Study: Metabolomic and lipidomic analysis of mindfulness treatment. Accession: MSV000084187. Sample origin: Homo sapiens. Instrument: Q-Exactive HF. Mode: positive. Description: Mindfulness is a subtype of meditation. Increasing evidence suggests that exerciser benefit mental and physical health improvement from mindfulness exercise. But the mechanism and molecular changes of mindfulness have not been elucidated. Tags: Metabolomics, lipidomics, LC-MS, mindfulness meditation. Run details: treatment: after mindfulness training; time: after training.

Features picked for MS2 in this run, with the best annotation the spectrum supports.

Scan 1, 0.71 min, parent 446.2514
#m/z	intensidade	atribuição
69.0341	5	C4H5O+
91.0545	2
107.0857	9	C8H11+
111.0440	2
119.0855	100	C9H11+
129.0545	3
135.0802	30	C9H11O+
281.1372	5
415.2104	17	C24H31O6+
What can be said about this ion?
Likely formula C25H32O6 ([M+NH4]+, ion C25H36NO6+). Estimated probability 0.90.
Ranked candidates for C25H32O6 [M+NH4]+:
  Cc1ccc(C2OC(C(O)CO)C3OC(c4ccc(C)c(C)c4)OC(C)C3O2)cc1C 0.13
  Cc1ccc(C2OC3COC(c4ccc(C(C)C)cc4)OC3C(C(O)CO)O2)cc1C 0.09
  Cc1ccc(C2OCC3OC(c4ccc(C(C)C)cc4)OC(C(O)CO)C3O2)cc1C 0.05
  not listed 0.73

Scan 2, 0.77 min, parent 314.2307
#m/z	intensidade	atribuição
60.0815	12	C3H10N+
85.0287	100	C4H5O2+
122.1312	2
153.1262	3
207.2520	14
255.1587	11	C14H23O4+
314.2323	86	precursor
Which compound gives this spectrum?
acylcarnitine; CAR 10:1; C17H31NO4; [M+H]+.

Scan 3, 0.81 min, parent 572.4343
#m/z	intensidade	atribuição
57.0705	25	C4H9+
59.0498	100	C3H7O+
89.0600	58	C4H9O2+
101.0964	18	C6H13O+
103.0756	37	C5H11O2+
133.0855	15	C6H13O3+
145.1220	19	C8H17O2+
159.1377	47	C9H19O2+
203.1638	14	C11H23O3+
572.4340	15	precursor
Which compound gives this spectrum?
Likely formula C28H58O10 ([M+NH4]+, ion C28H62NO10+). Likely class: Organooxygen compounds. Estimated probability 0.96.

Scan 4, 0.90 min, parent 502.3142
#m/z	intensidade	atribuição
69.0339	7	C4H5O+
107.0857	9	C8H11+
111.0445	7	C6H7O2+
119.0855	74	C9H11+
133.1010	22	C10H13+
135.0802	27	C9H11O+
159.1165	10	C12H15+
161.1321	100	C12H17+
177.1274	8	C12H17O+
457.2568	27	C27H37O6+
Which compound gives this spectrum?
The ion is C29H44NO6+. Estimated probability 0.96.

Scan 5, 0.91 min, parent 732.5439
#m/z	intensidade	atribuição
57.0704	16	C4H9+
59.0498	100	C3H7O+
89.0601	34	C4H9O2+
101.0964	10	C6H13O+
103.0755	22	C5H11O2+
115.1118	13	C7H15O+
159.1374	25	C9H19O2+
173.1533	19	C10H21O2+
207.7724	11
732.5416	20	precursor
Best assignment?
Likely formula C36H74O13 ([M+NH4]+, ion C36H78NO13+). Likely class: Organooxygen compounds. Estimated probability 0.92.

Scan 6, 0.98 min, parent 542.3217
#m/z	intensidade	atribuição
59.0498	7
60.0814	8	C3H10N+
86.0968	31	C5H12N+
104.1071	65	C5H14NO+
124.9997	14	C2H6O4P+
184.0728	100	C5H15NO4P+
483.2473	3
524.3105	4
525.1797	4
542.3228	33	precursor
Annotation?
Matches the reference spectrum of LPC 20:5: C28H48NO7P, ion [M+H]+. Double-bond position and branching are not determined. Belongs to lysophosphatidylcholine.

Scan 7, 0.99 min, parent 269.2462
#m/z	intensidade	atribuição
69.0704	72	C5H9+
81.0703	35	C6H9+
83.0859	30	C6H11+
95.0858	47	C7H11+
109.1013	100	C8H13+
121.1010	31	C9H13+
123.1168	74	C9H15+
137.1322	48	C10H17+
149.1323	35
191.1789	27	C14H23+
Best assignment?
Likely formula C17H32O2 ([M+H]+, ion C17H33O2+). Estimated probability 0.86.
Ranked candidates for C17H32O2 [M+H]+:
  CC(O)CC1C(C)(O)CCC2C(C)(C)CCCC21C 0.16
  not listed 0.84

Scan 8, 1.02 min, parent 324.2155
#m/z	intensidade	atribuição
149.0228	100	C8H5O3+
165.0967	5
205.0855	7
209.1607	12
209.1825	11
What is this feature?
The ion is C18H30NO4+. Likely class: Benzene and substituted derivatives. Estimated probability 0.92.

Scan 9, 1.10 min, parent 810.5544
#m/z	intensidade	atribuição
57.0705	14	C4H9+
71.0861	26	C5H11+
85.1015	20	C6H13+
87.0443	33	C4H7O2+
89.0600	100	C4H9O2+
133.0858	50	C6H13O3+
177.1113	18	C8H17O4+
247.2064	22	C17H27O+
291.2309	25	C19H31O2+
810.5545	46	precursor
Best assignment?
Likely formula C41H76O14 ([M+NH4]+, ion C41H80NO14+). Likely class: Phenol ethers. Estimated probability 0.94.
Ranked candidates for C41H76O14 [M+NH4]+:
  CCCCCCCCCc1ccc(OCCOCCOCCOCCOCCOCCOCCOCCOCCOCCOCCOCCOCCO)cc1 0.46
  CCCCCCC(C)(C)c1ccc(OCCOCCOCCOCCOCCOCCOCCOCCOCCOCCOCCOCCOCCO)cc1 0.07
  CCC(C)CCC(CC)c1ccc(OCCOCCOCCOCCOCCOCCOCCOCCOCCOCCOCCOCCOCCO)cc1 0.05
  CCCCCC(C)(CC)c1ccc(OCCOCCOCCOCCOCCOCCOCCOCCOCCOCCOCCOCCOCCO)cc1 0.04
  not listed 0.38

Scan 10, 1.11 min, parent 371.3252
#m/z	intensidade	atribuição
57.0705	8	C4H9+
71.0497	7	C4H7O+
83.0495	11	C5H7O+
95.0494	2
101.0598	5	C5H9O2+
147.1163	4
159.0201	40
215.0827	15
268.2627	100	C17H34NO+
371.3257	4	precursor
Identity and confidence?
The ion is C21H43N2O3+. Likely class: Carboxylic acids and derivatives. Estimated probability 0.99.

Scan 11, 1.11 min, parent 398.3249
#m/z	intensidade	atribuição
60.0814	12	C3H10N+
85.0288	100	C4H5O2+
119.0855	10	C9H11+
120.0890	5
128.1069	3
133.0642	3
135.0797	4
144.1015	4	C7H14NO2+
398.3253	74	precursor
Best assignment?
CAR 16:1, C23H43NO4, [M+H]+; acylcarnitine by its class-specific fragments.

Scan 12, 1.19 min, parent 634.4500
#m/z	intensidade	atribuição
71.0860	34	C5H11+
85.1015	24	C6H13+
89.0600	100	C4H9O2+
104.1071	40
121.0646	25	C8H9O+
133.0858	58	C6H13O3+
247.2048	22	C17H27O+
291.2311	30	C19H31O2+
617.4238	36	C33H61O10+
634.4506	41	precursor
Identity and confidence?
The ion is C33H64NO10+. Estimated probability 1.00.

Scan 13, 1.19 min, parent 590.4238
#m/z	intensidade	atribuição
71.0860	37	C5H11+
85.1015	23	C6H13+
89.0601	90
104.1071	100
121.0648	29	C8H9O+
133.0858	57
291.2311	30	C19H31O2+
531.2464	44
573.3973	60
590.4250	43	precursor
Which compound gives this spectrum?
The ion is C31H60NO9+. Estimated probability 0.90.

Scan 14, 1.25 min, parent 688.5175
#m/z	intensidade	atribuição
87.0444	10	C4H7O2+
89.0600	100	C4H9O2+
131.0699	3
133.0857	54	C6H13O3+
177.1116	15	C8H17O4+
221.1388	3
283.1747	2
459.2783	2
503.3048	42	C22H47O12+
688.5189	17	precursor
Which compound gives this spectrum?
Likely formula C34H70O12 ([M+NH4]+, ion C34H74NO12+). Likely class: Organooxygen compounds. Estimated probability 0.89.
Ranked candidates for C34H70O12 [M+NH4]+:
  CCCCCCCCCCCCOCCOCCOCCOCCOCCOCCOCCOCCOCCOCCOCCO 0.36
  CCCCCCCCCCC(C)OCCOCCOCCOCCOCCOCCOCCOCCOCCOCCOCCO (in silico) 0.04
  not listed 0.60

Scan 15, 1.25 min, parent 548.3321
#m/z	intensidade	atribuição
60.0813	3
86.0968	17	C5H12N+
119.0855	4
124.9997	8	C2H6O4P+
184.0728	100	C5H15NO4P+
548.3337	11	precursor
What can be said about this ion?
The ion is C27H51NO8P+. Estimated probability 0.94.

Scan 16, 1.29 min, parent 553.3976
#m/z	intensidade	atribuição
111.9520	10
132.8445	11
163.1113	15	C11H15O+
181.0971	100	C9H13N2O2+
219.1752	17	C15H23O+
237.1595	57	C13H21N2O2+
329.1502	10	C18H21N2O4+
385.2111	40	C22H29N2O4+
441.2751	47	C26H37N2O4+
445.3931	10
Best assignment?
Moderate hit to Antioxidant 1024, CC(C)(C)c1cc(CCC(=O)NNC(=O)CCc2cc(C(C)(C)C)c(O)c(C(C)(C)C)c2)cc(C(C)(C)C)c1O; C34H52N2O4 as [M+H]+. The formula is firmer than the structure.

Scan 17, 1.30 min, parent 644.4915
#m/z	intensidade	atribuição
87.0444	8	C4H7O2+
89.0601	100	C4H9O2+
131.0701	2
133.0857	54	C6H13O3+
177.1117	15	C8H17O4+
221.1376	3
265.1649	2
283.1756	2
459.2790	56	C20H43O11+
644.4934	19	precursor
Identity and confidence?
Likely formula C32H66O11 ([M+NH4]+, ion C32H70NO11+). Likely class: Organooxygen compounds. Estimated probability 0.90.
Ranked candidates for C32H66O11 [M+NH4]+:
  CCCCCCCCCCCCOCCOCCOCCOCCOCCOCCOCCOCCOCCOCCO 0.37
  CC(C)CC(C)CC(CC(C)C)OCCOCCOCCOCCOCCOCCOCCOCCOCCOCCO 0.06
  CCCCCCCCCCC(C)OCCOCCOCCOCCOCCOCCOCCOCCOCCOCCO (in silico) 0.04
  not listed 0.53

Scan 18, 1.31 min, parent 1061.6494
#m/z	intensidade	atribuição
86.0968	15	C5H12N+
104.1072	100	C5H14NO+
146.9815	14	C2H5NaO4P+
337.2699	5	C16H37N2O5+
483.2472	51
542.3210	53
1061.6501	28	precursor
What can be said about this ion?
The ion is C52H100N2NaO14P2+. Likely class: Glycerophospholipids. Estimated probability 0.91.

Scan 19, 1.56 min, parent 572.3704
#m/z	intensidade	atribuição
60.0814	9	C3H10N+
86.0968	32	C5H12N+
89.0600	17
104.1071	83	C5H14NO+
124.9997	14	C2H6O4P+
133.0858	7
184.0728	100	C5H15NO4P+
372.2305	5	C19H35NO4P+
373.2323	7
572.3697	36	precursor
Annotation?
lysophosphatidylcholine; LPC 22:4; C30H54NO7P; [M+H]+.

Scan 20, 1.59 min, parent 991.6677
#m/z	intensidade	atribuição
86.0967	18	C5H12N+
104.1071	81	C5H14NO+
124.9997	7	C2H6O4P+
184.0728	100	C5H15NO4P+
313.2728	2
478.3281	9	C24H49NO6P+
496.3383	47
599.4372	3
991.6693	27	precursor
What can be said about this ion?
The ion is C48H101N2O14P2+. Likely class: Glycerophospholipids. Estimated probability 0.98.

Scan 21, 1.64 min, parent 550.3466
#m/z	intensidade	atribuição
60.0812	2
86.0968	16	C5H12N+
124.9995	8	C2H6O4P+
184.0729	100	C5H15NO4P+
550.3497	11	precursor
What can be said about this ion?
The ion is C27H53NO8P+. Likely class: Glycerophospholipids. Estimated probability 1.00.

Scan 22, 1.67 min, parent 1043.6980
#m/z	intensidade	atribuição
86.0968	20	C5H12N+
104.1071	90	C5H14NO+
124.9997	9	C2H6O4P+
184.0729	100	C5H15NO4P+
504.3430	8	C26H51NO6P+
522.3541	48
625.4548	4
1043.7001	41	precursor
What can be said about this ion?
The ion is C52H105N2O14P2+. Likely class: Glycerophospholipids. Estimated probability 0.99.

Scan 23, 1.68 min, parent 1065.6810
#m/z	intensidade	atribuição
86.0968	17	C5H12N+
104.1071	100	C5H14NO+
146.9812	13
339.2886	5
485.2624	52
544.3361	49
1065.6808	29	precursor
Best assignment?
The ion is C52H104N2NaO14P2+. Likely class: Glycerophospholipids. Estimated probability 0.99.

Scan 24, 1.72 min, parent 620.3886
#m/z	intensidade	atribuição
86.0967	19	C5H12N+
124.9995	4	C2H6O4P+
184.0729	100	C5H15NO4P+
433.1498	3
529.9628	2
620.3860	16	precursor
Annotation?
The ion is C31H59NO9P+. Likely class: Glycerophospholipids. Estimated probability 0.99.

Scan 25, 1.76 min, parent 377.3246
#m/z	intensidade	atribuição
57.0706	3
89.0600	86
107.0704	7	C4H11O3+
133.0858	40
151.0960	8	C6H15O4+
177.1115	6
195.1222	100	C8H19O5+
What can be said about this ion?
Likely formula C21H44O5 ([M+H]+, ion C21H45O5+). Likely class: Organooxygen compounds. Estimated probability 0.98.
Ranked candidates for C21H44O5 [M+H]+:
  2-[2-[2-(2-tridecoxyethoxy)ethoxy]ethoxy]ethanol, CCCCCCCCCCCCCOCCOCCOCCOCCO 0.46
  2-[2-[2-[2-(11-methyldodecoxy)ethoxy]ethoxy]ethoxy]ethanol, CC(C)CCCCCCCCCCOCCOCCOCCOCCO 0.03
  not listed 0.51

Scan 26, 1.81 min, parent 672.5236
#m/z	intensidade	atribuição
87.0444	8	C4H7O2+
89.0600	100	C4H9O2+
131.0703	2
133.0857	56	C6H13O3+
177.1117	15	C8H17O4+
221.1383	3
283.1753	3
371.2279	2
459.2789	53	C20H43O11+
672.5245	18	precursor
Which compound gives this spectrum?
Likely formula C34H70O11 ([M+NH4]+, ion C34H74NO11+). Likely class: Organooxygen compounds. Estimated probability 0.93.
Ranked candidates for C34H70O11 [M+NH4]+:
  CCCCCCCCCCCCCCOCCOCCOCCOCCOCCOCCOCCOCCOCCOCCO 0.28
  CCCCCCCCCCCCC(C)OCCOCCOCCOCCOCCOCCOCCOCCOCCOCCO (in silico) 0.05
  not listed 0.67

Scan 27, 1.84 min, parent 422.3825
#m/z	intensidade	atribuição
54.0293	4
71.0909	4
87.0443	5	C4H7O2+
89.0600	51
133.0857	22
195.1222	100	C8H19O5+
239.1472	17
240.1517	5
377.3262	21	C21H45O5+
422.3857	35	precursor
Annotation?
Likely formula C23H48O5 ([M+NH4]+, ion C23H52NO5+). Estimated probability 0.90.
Ranked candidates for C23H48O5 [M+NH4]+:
  2-[2-[2-(2-pentadecoxyethoxy)ethoxy]ethoxy]ethanol, CCCCCCCCCCCCCCCOCCOCCOCCOCCO 0.48
  not listed 0.52

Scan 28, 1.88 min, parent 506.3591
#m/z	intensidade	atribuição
60.0813	7	C3H10N+
86.0968	49	C5H12N+
104.1071	70	C5H14NO+
124.9997	22	C2H6O4P+
181.0253	15	C5H10O5P+
184.0727	31	C5H15NO4P+
208.1417	4
208.1634	3
240.0984	8
506.3594	100	precursor
Which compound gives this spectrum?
Lipid LPC O-18:2 (C26H52NO6P, [M+H]+); chains and positions are not fixed. Estimated probability 0.92.

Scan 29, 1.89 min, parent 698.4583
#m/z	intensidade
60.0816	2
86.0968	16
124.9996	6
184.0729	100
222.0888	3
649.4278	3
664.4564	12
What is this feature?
Unassigned.

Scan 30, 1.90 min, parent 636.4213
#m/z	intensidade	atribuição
86.0968	19	C5H12N+
89.0599	2
124.9992	8	C2H6O4P+
184.0729	100	C5H15NO4P+
636.4188	11	precursor
What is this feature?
The ion is C32H63NO9P+. Likely class: Glycerophospholipids. Estimated probability 0.99.
